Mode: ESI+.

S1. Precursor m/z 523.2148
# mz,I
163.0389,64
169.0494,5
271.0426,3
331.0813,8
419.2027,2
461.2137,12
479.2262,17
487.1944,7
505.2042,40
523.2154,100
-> Fragments: 505.2042 C24H34NaO10+, 479.2262 C23H36NaO9+, 163.0389 C9H7O3+. Ion C24H36NaO11+, likely [M+Na]+ of C24H36O11; structure open. Retention 4.3 min.

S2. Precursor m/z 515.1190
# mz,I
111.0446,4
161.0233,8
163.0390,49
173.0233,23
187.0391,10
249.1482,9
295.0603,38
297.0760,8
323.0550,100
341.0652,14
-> Ion formula C25H23O12+; adduct and structure open. Retention 4.3 min.

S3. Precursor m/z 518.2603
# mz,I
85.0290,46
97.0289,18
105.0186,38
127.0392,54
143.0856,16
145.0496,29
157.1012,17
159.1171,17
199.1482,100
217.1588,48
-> Ion C24H40NO11+, likely [M+NH4]+ of C24H36O11; structure open. Retention 4.3 min.

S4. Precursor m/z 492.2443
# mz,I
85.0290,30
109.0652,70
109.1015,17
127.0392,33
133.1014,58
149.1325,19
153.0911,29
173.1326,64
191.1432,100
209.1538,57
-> Peaks explained: 209.1538 C13H21O2+, 191.1432 C13H19O+, 173.1326 C13H17+, 133.1014 C10H13+, 127.0392 C6H7O3+, 109.0652 C7H9O+. Ion C22H38NO11+, likely [M+NH4]+ of C22H34O11; structure open. Retention 4.4 min.

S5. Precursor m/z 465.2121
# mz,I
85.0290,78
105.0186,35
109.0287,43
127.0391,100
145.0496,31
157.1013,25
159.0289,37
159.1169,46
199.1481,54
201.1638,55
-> Fragment formulas: 127.0391 C6H7O3+, 85.0290 C4H5O2+. Ion formula C24H33O9+; adduct and structure open. Retention 4.3 min.

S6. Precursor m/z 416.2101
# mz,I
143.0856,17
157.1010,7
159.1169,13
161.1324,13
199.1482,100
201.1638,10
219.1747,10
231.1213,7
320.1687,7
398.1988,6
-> Precursor ion composition C20H34NO6S+; no structure assigned. Retention 4.4 min.

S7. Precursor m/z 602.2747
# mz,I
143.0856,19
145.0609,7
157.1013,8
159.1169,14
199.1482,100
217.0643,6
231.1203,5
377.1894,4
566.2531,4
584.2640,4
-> Peaks explained: 199.1482 C15H19+, 159.1169 C12H15+, 143.0856 C11H11+. Formula only (level 4): C28H36FN7O7, [M+H]+. Retention 4.4 min.

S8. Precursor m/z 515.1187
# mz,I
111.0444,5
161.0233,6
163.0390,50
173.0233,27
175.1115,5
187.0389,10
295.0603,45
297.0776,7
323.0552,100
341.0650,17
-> Ion formula C25H23O12+; adduct and structure open. Retention 4.3 min.

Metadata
Source given for the study: Viridiplantae
Acquired on: Orbitrap Fusion
Run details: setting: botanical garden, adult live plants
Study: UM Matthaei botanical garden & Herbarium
Tags: Plant peptides
Repository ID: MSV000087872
